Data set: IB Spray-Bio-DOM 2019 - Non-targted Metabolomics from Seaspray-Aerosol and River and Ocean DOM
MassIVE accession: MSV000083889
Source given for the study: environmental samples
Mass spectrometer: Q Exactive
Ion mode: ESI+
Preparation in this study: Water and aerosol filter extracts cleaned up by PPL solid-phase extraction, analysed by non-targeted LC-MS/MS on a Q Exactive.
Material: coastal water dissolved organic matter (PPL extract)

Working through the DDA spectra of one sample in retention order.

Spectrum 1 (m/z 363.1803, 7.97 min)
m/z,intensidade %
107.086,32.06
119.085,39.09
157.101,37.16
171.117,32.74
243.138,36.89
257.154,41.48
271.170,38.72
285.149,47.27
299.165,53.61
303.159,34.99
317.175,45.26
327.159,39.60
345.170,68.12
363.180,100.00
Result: Ion C20H27O6+, likely [M+H]+ of C20H26O6; structure open. Estimated probability 0.93.
Peaks: 107.086 = C8H11+; 119.085 = C9H11+; 157.101 = C12H13+; 171.117 = C13H15+; 243.138 = C16H19O2+; 257.154 = C17H21O2+; 271.170 = C18H23O2+ (loss of C2H4O4); 285.149 = C18H21O3+ (loss of C2H6O3); 299.165 = C19H23O3+ (loss of CH2O2 + H2O); 303.159 = C18H23O4+ (loss of C2H4O2); 317.175 = C19H25O4+ (loss of CH2O2); 327.159 = C20H23O4+ (loss of 2 H2O); 345.170 = C20H25O5+ (loss of H2O); 363.180 = C20H27O6+ (precursor)

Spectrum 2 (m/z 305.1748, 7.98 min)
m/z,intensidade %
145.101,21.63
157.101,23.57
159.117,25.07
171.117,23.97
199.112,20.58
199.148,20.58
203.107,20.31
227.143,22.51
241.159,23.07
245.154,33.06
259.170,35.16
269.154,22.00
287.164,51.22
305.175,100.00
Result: Ion formula C18H25O4+; adduct and structure open. Estimated probability 1.00.
Peaks: 145.101 = C11H13+; 157.101 = C12H13+; 159.117 = C12H15+; 171.117 = C13H15+; 199.112 = C14H15O+; 199.148 = C15H19+; 203.107 = C13H15O2+; 227.143 = C16H19O+ (loss of C2H6O3); 241.159 = C17H21O+ (loss of CH2O2 + H2O); 245.154 = C16H21O2+ (loss of C2H4O2); 259.170 = C17H23O2+ (loss of CH2O2); 269.154 = C18H21O2+ (loss of 2 H2O); 287.164 = C18H23O3+ (loss of H2O); 305.175 = C18H25O4+ (precursor)

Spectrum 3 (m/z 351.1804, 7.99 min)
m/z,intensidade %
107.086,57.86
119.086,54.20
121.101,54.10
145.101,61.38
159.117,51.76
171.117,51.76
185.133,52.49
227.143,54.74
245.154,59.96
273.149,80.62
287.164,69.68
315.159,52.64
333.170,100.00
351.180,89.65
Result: Ion C19H27O6+, likely [M+H]+ of C19H26O6; structure open. Estimated probability 0.89.
Peaks: 107.086 = C8H11+; 119.086 = C9H11+; 121.101 = C9H13+; 145.101 = C11H13+; 159.117 = C12H15+; 171.117 = C13H15+; 185.133 = C14H17+; 227.143 = C16H19O+; 245.154 = C16H21O2+; 273.149 = C17H21O3+ (loss of C2H6O3); 287.164 = C18H23O3+ (loss of CH2O2 + H2O); 315.159 = C19H23O4+ (loss of 2 H2O); 333.170 = C19H25O5+ (loss of H2O); 351.180 = C19H27O6+ (precursor)

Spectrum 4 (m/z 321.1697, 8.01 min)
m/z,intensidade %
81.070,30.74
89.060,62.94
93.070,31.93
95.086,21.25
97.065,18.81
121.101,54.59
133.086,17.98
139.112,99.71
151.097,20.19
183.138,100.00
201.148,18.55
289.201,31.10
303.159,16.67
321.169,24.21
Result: Ion C18H25O5+, likely [M+H]+ of C18H24O5; structure open. Estimated probability 0.82.
Peaks: 81.070 = C6H9+; 93.070 = C7H9+; 95.086 = C7H11+; 97.065 = C6H9O+; 121.101 = C9H13+; 139.112 = C9H15O+; 151.097 = C6H15O4+; 183.138 = C11H19O2+; 201.148 = C11H21O3+; 303.159 = C18H23O4+ (loss of H2O); 321.169 = C18H25O5+ (precursor)

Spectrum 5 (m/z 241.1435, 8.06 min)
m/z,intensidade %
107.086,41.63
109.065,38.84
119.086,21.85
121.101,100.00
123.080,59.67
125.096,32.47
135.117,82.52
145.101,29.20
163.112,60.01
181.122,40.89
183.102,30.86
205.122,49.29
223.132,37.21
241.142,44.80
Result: Ion C13H21O4+, likely [M+H]+ of C13H20O4; structure open. Estimated probability 0.95.
Peaks: 107.086 = C8H11+; 109.065 = C7H9O+; 119.086 = C9H11+; 121.101 = C9H13+; 123.080 = C8H11O+; 125.096 = C8H13O+; 135.117 = C10H15+; 145.101 = C11H13+ (loss of C2H8O4); 163.112 = C11H15O+ (loss of C2H6O3); 181.122 = C11H17O2+ (loss of C2H4O2); 183.102 = C10H15O3+ (loss of C3H6O); 205.122 = C13H17O2+ (loss of 2 H2O); 223.132 = C13H19O3+ (loss of H2O); 241.142 = C13H21O4+ (precursor)

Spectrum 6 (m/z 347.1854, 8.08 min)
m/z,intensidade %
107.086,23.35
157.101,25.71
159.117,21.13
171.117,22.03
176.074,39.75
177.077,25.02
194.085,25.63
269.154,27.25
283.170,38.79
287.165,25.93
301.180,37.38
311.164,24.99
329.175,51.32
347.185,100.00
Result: Ion formula C20H27O5+; adduct and structure open. Estimated probability 1.00.
Peaks: 107.086 = C8H11+; 157.101 = C12H13+; 159.117 = C12H15+; 171.117 = C13H15+; 269.154 = C18H21O2+ (loss of C2H6O3); 283.170 = C19H23O2+ (loss of CH2O2 + H2O); 287.165 = C18H23O3+ (loss of C2H4O2); 301.180 = C19H25O3+ (loss of CH2O2); 311.164 = C20H23O3+ (loss of 2 H2O); 329.175 = C20H25O4+ (loss of H2O); 347.185 = C20H27O5+ (precursor)

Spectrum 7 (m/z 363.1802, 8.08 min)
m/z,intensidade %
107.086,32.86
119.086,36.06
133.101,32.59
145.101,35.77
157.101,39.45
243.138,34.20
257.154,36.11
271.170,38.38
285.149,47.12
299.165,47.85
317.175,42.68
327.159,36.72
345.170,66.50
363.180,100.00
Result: Ion C20H27O6+, likely [M+H]+ of C20H26O6; structure open. Estimated probability 0.93.
Peaks: 107.086 = C8H11+; 119.086 = C9H11+; 133.101 = C10H13+; 145.101 = C11H13+; 157.101 = C12H13+; 243.138 = C16H19O2+; 257.154 = C17H21O2+; 271.170 = C18H23O2+ (loss of C2H4O4); 285.149 = C18H21O3+ (loss of C2H6O3); 299.165 = C19H23O3+ (loss of CH2O2 + H2O); 317.175 = C19H25O4+ (loss of CH2O2); 327.159 = C20H23O4+ (loss of 2 H2O); 345.170 = C20H25O5+ (loss of H2O); 363.180 = C20H27O6+ (precursor)

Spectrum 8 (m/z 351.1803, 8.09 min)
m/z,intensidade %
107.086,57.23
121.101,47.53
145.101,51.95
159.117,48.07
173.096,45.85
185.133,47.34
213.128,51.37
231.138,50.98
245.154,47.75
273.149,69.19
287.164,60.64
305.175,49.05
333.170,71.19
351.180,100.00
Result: Ion C19H27O6+, likely [M+H]+ of C19H26O6; structure open. Estimated probability 0.89.
Peaks: 107.086 = C8H11+; 121.101 = C9H13+; 145.101 = C11H13+; 159.117 = C12H15+; 173.096 = C12H13O+; 185.133 = C14H17+; 213.128 = C15H17O+; 231.138 = C15H19O2+; 245.154 = C16H21O2+; 273.149 = C17H21O3+ (loss of C2H6O3); 287.164 = C18H23O3+ (loss of CH2O2 + H2O); 305.175 = C18H25O4+ (loss of CH2O2); 333.170 = C19H25O5+ (loss of H2O); 351.180 = C19H27O6+ (precursor)

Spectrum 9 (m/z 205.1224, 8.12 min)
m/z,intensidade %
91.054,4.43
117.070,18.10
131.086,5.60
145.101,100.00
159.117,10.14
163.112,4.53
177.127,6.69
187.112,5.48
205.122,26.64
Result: Ion formula C13H17O2+; adduct and structure open. Estimated probability 1.00.
Peaks: 91.054 = C7H7+; 117.070 = C9H9+ (loss of C4H8O2); 131.086 = C10H11+ (loss of C3H6O2); 145.101 = C11H13+ (loss of C2H4O2); 159.117 = C12H15+ (loss of CH2O2); 163.112 = C11H15O+ (loss of C2H2O); 177.127 = C12H17O+ (loss of CO); 187.112 = C13H15O+ (loss of H2O); 205.122 = C13H17O2+ (precursor)

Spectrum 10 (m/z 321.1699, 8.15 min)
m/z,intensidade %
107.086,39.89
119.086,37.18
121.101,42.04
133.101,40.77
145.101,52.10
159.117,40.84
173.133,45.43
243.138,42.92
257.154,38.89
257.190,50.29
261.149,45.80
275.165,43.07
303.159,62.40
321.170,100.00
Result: Ion C18H25O5+, likely [M+H]+ of C18H24O5; structure open. Estimated probability 0.90.
Peaks: 107.086 = C8H11+; 119.086 = C9H11+; 121.101 = C9H13+; 133.101 = C10H13+; 145.101 = C11H13+; 159.117 = C12H15+; 173.133 = C13H17+; 243.138 = C16H19O2+ (loss of C2H6O3); 257.154 = C17H21O2+ (loss of CH2O2 + H2O); 261.149 = C16H21O3+ (loss of C2H4O2); 275.165 = C17H23O3+ (loss of CH2O2); 303.159 = C18H23O4+ (loss of H2O); 321.170 = C18H25O5+ (precursor)

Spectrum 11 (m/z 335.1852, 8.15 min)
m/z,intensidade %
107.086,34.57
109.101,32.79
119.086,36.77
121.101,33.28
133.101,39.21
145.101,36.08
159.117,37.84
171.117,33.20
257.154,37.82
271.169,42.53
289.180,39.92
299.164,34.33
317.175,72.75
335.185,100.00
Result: Ion formula C19H27O5+; adduct and structure open. Estimated probability 1.00.
Peaks: 107.086 = C8H11+; 109.101 = C8H13+; 119.086 = C9H11+; 121.101 = C9H13+; 133.101 = C10H13+; 145.101 = C11H13+; 159.117 = C12H15+; 171.117 = C13H15+; 257.154 = C17H21O2+ (loss of C2H6O3); 271.169 = C18H23O2+ (loss of CH2O2 + H2O); 289.180 = C18H25O3+ (loss of CH2O2); 299.164 = C19H23O3+ (loss of 2 H2O); 317.175 = C19H25O4+ (loss of H2O); 335.185 = C19H27O5+ (precursor)

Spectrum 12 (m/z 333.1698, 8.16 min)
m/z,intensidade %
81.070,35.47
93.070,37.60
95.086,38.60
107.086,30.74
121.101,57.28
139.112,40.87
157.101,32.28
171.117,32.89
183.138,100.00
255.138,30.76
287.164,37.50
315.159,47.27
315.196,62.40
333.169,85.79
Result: Ion formula C19H25O5+; adduct and structure open. Estimated probability 1.00.
Peaks: 81.070 = C6H9+; 93.070 = C7H9+; 95.086 = C7H11+; 107.086 = C8H11+; 121.101 = C9H13+; 139.112 = C9H15O+; 157.101 = C12H13+; 171.117 = C13H15+; 183.138 = C11H19O2+; 255.138 = C17H19O2+ (loss of C2H6O3); 287.164 = C18H23O3+ (loss of CH2O2); 315.159 = C19H23O4+ (loss of H2O); 333.169 = C19H25O5+ (precursor)

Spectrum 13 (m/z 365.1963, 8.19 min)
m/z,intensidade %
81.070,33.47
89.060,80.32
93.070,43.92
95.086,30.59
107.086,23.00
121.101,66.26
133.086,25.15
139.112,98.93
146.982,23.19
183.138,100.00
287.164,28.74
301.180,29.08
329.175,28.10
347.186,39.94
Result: Ion C20H29O6+, likely [M+H]+ of C20H28O6; structure open. Estimated probability 0.98.
Peaks: 81.070 = C6H9+; 89.060 = C4H9O2+; 93.070 = C7H9+; 95.086 = C7H11+; 107.086 = C8H11+; 121.101 = C9H13+; 133.086 = C6H13O3+; 139.112 = C9H15O+; 183.138 = C11H19O2+; 287.164 = C18H23O3+ (loss of C2H6O3); 301.180 = C19H25O3+ (loss of CH2O2 + H2O); 329.175 = C20H25O4+ (loss of 2 H2O); 347.186 = C20H27O5+ (loss of H2O)

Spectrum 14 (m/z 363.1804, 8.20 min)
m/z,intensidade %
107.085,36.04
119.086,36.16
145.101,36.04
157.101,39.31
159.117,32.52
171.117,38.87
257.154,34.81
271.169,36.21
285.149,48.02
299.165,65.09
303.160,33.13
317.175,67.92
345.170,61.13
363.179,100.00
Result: Ion C20H27O6+, likely [M+H]+ of C20H26O6; structure open. Estimated probability 0.92.
Peaks: 107.085 = C8H11+; 119.086 = C9H11+; 145.101 = C11H13+; 157.101 = C12H13+; 159.117 = C12H15+; 171.117 = C13H15+; 257.154 = C17H21O2+; 271.169 = C18H23O2+ (loss of C2H4O4); 285.149 = C18H21O3+ (loss of C2H6O3); 299.165 = C19H23O3+ (loss of CH2O2 + H2O); 303.160 = C18H23O4+ (loss of C2H4O2); 317.175 = C19H25O4+ (loss of CH2O2); 345.170 = C20H25O5+ (loss of H2O); 363.179 = C20H27O6+ (precursor)

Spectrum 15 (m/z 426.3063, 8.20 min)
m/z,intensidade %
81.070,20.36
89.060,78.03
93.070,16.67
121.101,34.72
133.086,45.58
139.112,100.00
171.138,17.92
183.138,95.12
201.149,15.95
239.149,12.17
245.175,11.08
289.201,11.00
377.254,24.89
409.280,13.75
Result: Ion C20H44NO8+, likely [M+NH4]+ of C20H40O8; structure open. Estimated probability 1.00.
Peaks: 81.070 = C6H9+; 89.060 = C4H9O2+; 93.070 = C7H9+; 121.101 = C9H13+; 133.086 = C6H13O3+; 139.112 = C9H15O+; 171.138 = C10H19O2+; 183.138 = C11H19O2+; 201.149 = C11H21O3+; 239.149 = C10H23O6+; 377.254 = C19H37O7+ (loss of CH7NO); 409.280 = C20H41O8+ (loss of NH3)
Ranked candidates for C20H40O8 [M+NH4]+: COC(=O)CCCCCCCCOCCOCCOCCOCCOCCO (in silico), p=13%; none of these, p=87%

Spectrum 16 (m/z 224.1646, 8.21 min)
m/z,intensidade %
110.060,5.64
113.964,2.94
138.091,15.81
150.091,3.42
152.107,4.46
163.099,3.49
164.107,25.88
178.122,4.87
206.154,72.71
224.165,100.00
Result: Ion formula C13H22NO2+; adduct and structure open. Estimated probability 1.00.
Peaks: 110.060 = C6H8NO+; 138.091 = C8H12NO+ (loss of C5H10O); 150.091 = C9H12NO+ (loss of C4H10O); 152.107 = C9H14NO+ (loss of C4H8O); 164.107 = C10H14NO+ (loss of C3H8O); 178.122 = C11H16NO+ (loss of C2H6O); 206.154 = C13H20NO+ (loss of H2O); 224.165 = C13H22NO2+ (precursor)

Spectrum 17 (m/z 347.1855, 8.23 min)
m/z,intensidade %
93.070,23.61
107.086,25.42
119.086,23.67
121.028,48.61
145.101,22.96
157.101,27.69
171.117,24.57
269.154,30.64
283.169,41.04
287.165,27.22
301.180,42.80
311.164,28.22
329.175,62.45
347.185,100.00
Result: Ion formula C20H27O5+; adduct and structure open. Estimated probability 1.00.
Peaks: 93.070 = C7H9+; 107.086 = C8H11+; 119.086 = C9H11+; 121.028 = C7H5O2+; 145.101 = C11H13+; 157.101 = C12H13+; 171.117 = C13H15+; 269.154 = C18H21O2+ (loss of C2H6O3); 283.169 = C19H23O2+ (loss of CH2O2 + H2O); 287.165 = C18H23O3+ (loss of C2H4O2); 301.180 = C19H25O3+ (loss of CH2O2); 311.164 = C20H23O3+ (loss of 2 H2O); 329.175 = C20H25O4+ (loss of H2O); 347.185 = C20H27O5+ (precursor)

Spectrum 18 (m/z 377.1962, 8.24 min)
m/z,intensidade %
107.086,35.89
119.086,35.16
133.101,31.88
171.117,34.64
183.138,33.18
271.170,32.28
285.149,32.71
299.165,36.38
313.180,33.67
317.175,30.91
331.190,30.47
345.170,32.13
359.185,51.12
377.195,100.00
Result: Ion formula C21H29O6+; adduct and structure open. Class: Prenol lipids. Estimated probability 1.00.
Peaks: 107.086 = C8H11+; 119.086 = C9H11+; 133.101 = C10H13+; 171.117 = C13H15+; 183.138 = C11H19O2+; 271.170 = C18H23O2+; 285.149 = C18H21O3+ (loss of C3H8O3); 299.165 = C19H23O3+ (loss of C2H6O3); 313.180 = C20H25O3+ (loss of CH2O2 + H2O); 317.175 = C19H25O4+ (loss of C2H4O2); 331.190 = C20H27O4+ (loss of CH2O2); 345.170 = C20H25O5+ (loss of CH4O); 359.185 = C21H27O5+ (loss of H2O); 377.195 = C21H29O6+ (precursor)

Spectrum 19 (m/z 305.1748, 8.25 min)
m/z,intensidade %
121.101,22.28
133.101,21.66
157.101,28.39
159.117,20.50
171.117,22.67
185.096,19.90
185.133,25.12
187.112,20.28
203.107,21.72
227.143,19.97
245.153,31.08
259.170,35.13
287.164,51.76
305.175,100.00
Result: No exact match. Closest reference: parthenolide, C=C1C(=O)OC2C1CCC(C)=CCCC1(C)OC21 ([M+H]+ 249.1485), shifted by +56.0262 (+C3H4O). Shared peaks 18, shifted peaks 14. Formula C18H24O4, [M+H]+. Treat the relationship as a lead only.
Peaks: 121.101 = C9H13+; 133.101 = C10H13+; 157.101 = C12H13+; 159.117 = C12H15+; 171.117 = C13H15+; 185.096 = C13H13O+; 185.133 = C14H17+; 187.112 = C13H15O+; 203.107 = C13H15O2+; 227.143 = C16H19O+ (loss of C2H6O3); 245.153 = C16H21O2+ (loss of C2H4O2); 259.170 = C17H23O2+ (loss of CH2O2); 287.164 = C18H23O3+ (loss of H2O); 305.175 = C18H25O4+ (precursor)

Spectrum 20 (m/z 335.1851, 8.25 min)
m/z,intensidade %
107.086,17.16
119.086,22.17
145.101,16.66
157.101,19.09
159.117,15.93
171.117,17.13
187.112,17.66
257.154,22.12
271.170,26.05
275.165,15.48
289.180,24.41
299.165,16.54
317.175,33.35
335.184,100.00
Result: Ion formula C19H27O5+; adduct and structure open. Estimated probability 1.00.
Peaks: 107.086 = C8H11+; 119.086 = C9H11+; 145.101 = C11H13+; 157.101 = C12H13+; 159.117 = C12H15+; 171.117 = C13H15+; 187.112 = C13H15O+; 257.154 = C17H21O2+ (loss of C2H6O3); 271.170 = C18H23O2+ (loss of CH2O2 + H2O); 275.165 = C17H23O3+ (loss of C2H4O2); 289.180 = C18H25O3+ (loss of CH2O2); 299.165 = C19H23O3+ (loss of 2 H2O); 317.175 = C19H25O4+ (loss of H2O); 335.184 = C19H27O5+ (precursor)
